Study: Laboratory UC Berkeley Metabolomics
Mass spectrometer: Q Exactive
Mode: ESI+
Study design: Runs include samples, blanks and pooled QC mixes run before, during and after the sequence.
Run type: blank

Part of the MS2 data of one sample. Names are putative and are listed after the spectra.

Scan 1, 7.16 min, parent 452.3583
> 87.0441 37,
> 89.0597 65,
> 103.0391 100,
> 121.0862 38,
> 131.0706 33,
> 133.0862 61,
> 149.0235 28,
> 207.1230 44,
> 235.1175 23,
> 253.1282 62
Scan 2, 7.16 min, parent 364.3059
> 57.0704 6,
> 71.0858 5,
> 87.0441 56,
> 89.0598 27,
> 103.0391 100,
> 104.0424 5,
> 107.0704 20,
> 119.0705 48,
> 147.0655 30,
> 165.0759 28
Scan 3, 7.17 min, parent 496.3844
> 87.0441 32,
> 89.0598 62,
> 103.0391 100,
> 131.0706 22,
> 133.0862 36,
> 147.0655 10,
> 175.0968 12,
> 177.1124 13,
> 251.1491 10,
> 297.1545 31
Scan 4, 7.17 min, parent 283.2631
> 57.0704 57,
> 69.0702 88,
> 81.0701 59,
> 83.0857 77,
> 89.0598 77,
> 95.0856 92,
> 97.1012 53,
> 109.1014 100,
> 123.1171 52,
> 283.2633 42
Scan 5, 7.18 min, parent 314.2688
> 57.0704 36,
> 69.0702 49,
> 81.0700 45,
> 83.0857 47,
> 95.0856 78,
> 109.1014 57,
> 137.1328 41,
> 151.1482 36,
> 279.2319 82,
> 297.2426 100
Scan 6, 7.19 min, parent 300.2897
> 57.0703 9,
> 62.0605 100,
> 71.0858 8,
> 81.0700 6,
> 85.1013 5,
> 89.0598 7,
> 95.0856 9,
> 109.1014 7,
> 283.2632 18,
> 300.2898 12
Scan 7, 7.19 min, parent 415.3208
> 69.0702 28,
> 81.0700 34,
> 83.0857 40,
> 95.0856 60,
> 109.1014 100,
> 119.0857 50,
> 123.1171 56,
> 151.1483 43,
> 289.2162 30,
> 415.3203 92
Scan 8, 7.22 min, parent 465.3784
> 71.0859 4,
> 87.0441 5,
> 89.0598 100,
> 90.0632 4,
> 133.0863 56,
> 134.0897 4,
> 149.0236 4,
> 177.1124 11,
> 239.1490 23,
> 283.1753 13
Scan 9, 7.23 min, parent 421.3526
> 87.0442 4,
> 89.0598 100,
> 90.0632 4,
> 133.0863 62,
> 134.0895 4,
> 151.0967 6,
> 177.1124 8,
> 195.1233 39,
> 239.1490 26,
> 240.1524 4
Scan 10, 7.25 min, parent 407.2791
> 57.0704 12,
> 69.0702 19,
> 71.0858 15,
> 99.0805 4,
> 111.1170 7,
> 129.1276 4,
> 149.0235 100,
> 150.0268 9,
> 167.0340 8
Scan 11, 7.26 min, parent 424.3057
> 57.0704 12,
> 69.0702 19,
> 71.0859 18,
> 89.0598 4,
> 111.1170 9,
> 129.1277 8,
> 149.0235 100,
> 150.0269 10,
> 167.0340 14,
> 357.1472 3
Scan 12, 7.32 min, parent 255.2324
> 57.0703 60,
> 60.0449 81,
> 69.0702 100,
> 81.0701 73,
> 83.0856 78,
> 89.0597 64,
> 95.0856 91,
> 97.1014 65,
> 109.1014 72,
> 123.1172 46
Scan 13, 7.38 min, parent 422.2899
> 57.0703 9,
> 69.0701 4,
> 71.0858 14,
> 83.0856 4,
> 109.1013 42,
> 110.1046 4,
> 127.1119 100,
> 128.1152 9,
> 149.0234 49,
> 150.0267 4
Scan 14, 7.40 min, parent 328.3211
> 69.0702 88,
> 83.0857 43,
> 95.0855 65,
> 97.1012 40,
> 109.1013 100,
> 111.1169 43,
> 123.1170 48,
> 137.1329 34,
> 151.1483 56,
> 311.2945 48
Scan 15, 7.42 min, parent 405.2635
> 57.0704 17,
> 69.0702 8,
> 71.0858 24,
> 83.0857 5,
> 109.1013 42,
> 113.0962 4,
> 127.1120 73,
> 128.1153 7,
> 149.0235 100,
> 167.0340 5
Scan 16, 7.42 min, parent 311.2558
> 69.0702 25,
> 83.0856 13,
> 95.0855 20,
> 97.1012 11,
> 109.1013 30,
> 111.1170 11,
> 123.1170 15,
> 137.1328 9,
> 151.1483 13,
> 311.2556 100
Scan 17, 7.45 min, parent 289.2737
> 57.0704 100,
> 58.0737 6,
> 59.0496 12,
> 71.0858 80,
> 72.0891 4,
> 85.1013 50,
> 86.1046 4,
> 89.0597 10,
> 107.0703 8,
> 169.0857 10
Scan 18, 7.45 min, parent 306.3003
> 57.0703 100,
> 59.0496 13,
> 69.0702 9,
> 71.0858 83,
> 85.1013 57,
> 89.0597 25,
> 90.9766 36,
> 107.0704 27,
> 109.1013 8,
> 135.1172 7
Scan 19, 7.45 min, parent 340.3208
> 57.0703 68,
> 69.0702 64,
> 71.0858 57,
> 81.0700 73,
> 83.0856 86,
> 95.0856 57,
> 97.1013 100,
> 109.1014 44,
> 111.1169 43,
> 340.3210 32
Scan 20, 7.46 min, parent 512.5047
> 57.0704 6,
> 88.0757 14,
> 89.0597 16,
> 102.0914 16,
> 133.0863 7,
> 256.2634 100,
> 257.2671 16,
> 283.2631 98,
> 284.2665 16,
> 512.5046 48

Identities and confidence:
1 (452.3583): Likely formula C23H46O7 ([M+NH4]+, ion C23H50NO7+). Likely class: Carboxylic acids and derivatives.
Chance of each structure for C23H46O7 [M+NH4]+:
CCCCCCCCCCCCCOCCOCCOCCOCCOCC(=O)O (0.30)
CCCCCCCCCCCCCOC(=O)COCCOCCOCCOCCO (0.18)
none of these (0.52)
2 (364.3059): Likely formula C19H38O5 ([M+NH4]+, ion C19H42NO5+).
Chance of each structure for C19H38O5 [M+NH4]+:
2-[2-(2-tridecoxyethoxy)ethoxy]acetic acid, CCCCCCCCCCCCCOCCOCCOCC(=O)O (0.36)
none of these (0.64)
3 (496.3844): Likely formula C25H50O8 ([M+NH4]+, ion C25H54NO8+). Likely class: Carboxylic acids and derivatives.
Chance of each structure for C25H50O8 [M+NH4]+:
CCCCCCCCCCCCCOCCOCCOCCOCCOCCOCC(=O)O (0.07)
CCCCCCCCCCCCCOC(=O)COCCOCCOCCOCCOCCO (in silico) (0.03)
none of these (0.90)
4 (283.2631): The ion is C18H35O2+. Co-elutes with 6, which gives this ion as a fragment: possibly formed in the source.
5 (314.2688): Likely formula C18H32O3 ([M+NH4]+, ion C18H36NO3+).
6 (300.2897): Level 2: Palmitoylethanolamide | C18H37NO2 | [M+H]+ | CCCCCCCCCCCCCCCC(=O)NCCO Shorthand NAE 16:0. Branching and double-bond position are not determined by this spectrum. Belongs to Organic acids and derivatives / Carboximidic acids and derivatives.
7 (415.3208): Tentative composition C27H43O3+.
8 (465.3784): Likely formula C25H52O7 ([M+H]+, ion C25H53O7+). Likely class: Organooxygen compounds.
Chance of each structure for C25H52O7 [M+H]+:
CCCCCCCCCCCCCOCCOCCOCCOCCOCCOCCO (0.30)
CC(C)CCCCCCCCCCOCCOCCOCCOCCOCCOCCO (0.05)
none of these (0.65)
9 (421.3526): Likely formula C23H48O6 ([M+H]+, ion C23H49O6+). Likely class: Organooxygen compounds.
Chance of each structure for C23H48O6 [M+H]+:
2-[2-[2-[2-(2-tridecoxyethoxy)ethoxy]ethoxy]ethoxy]ethanol, CCCCCCCCCCCCCOCCOCCOCCOCCOCCO (0.16)
CCCCCCCCCCCC(C)OCCOCCOCCOCCOCCO (in silico) (0.08)
none of these (0.76)
10 (407.2791): The ion is C24H39O5+. Likely class: Benzene and substituted derivatives.
11 (424.3057): Likely formula C24H38O5 ([M+NH4]+, ion C24H42NO5+). Likely class: Benzene and substituted derivatives.
12 (255.2324): The ion is C16H31O2+.
13 (422.2899): Tentative composition C24H40NO5+.
14 (328.3211): Peaks explained: 151.1483 C11H19+, 109.1013 C8H13+, 95.0855 C7H11+, 69.0702 C5H9+. Likely formula C20H38O2 ([M+NH4]+, ion C20H42NO2+).
15 (405.2635): Likely formula C24H36O5 ([M+H]+, ion C24H37O5+). Likely class: Benzene and substituted derivatives.
16 (311.2558): Likely formula C17H36O3 ([M+Na]+, ion C17H36NaO3+). This ion alone may not settle the call.
17 (289.2737): Fragment formulas: 107.0703 C4H11O3+, 85.1013 C6H13+, 71.0858 C5H11+, 59.0496 C3H7O+, 57.0704 C4H9+. Likely formula C17H36O3 ([M+H]+, ion C17H37O3+). Likely class: Organooxygen compounds.
Chance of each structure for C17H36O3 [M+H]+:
2-(2-tridecoxyethoxy)ethanol, CCCCCCCCCCCCCOCCOCCO (0.27)
none of these (0.73)
18 (306.3003): Likely formula C17H36O3 ([M+NH4]+, ion C17H40NO3+).
Chance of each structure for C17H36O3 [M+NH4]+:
2-(2-tridecoxyethoxy)ethanol, CCCCCCCCCCCCCOCCOCCO (0.16)
none of these (0.84)
19 (340.3208): The ion is C21H42NO2+.
20 (512.5047): Fragments: 283.2631 C18H35O2+, 256.2634 C16H34NO+, 102.0914 C5H12NO+, 88.0757 C4H10NO+, 57.0704 C4H9+. The ion is C32H66NO3+.
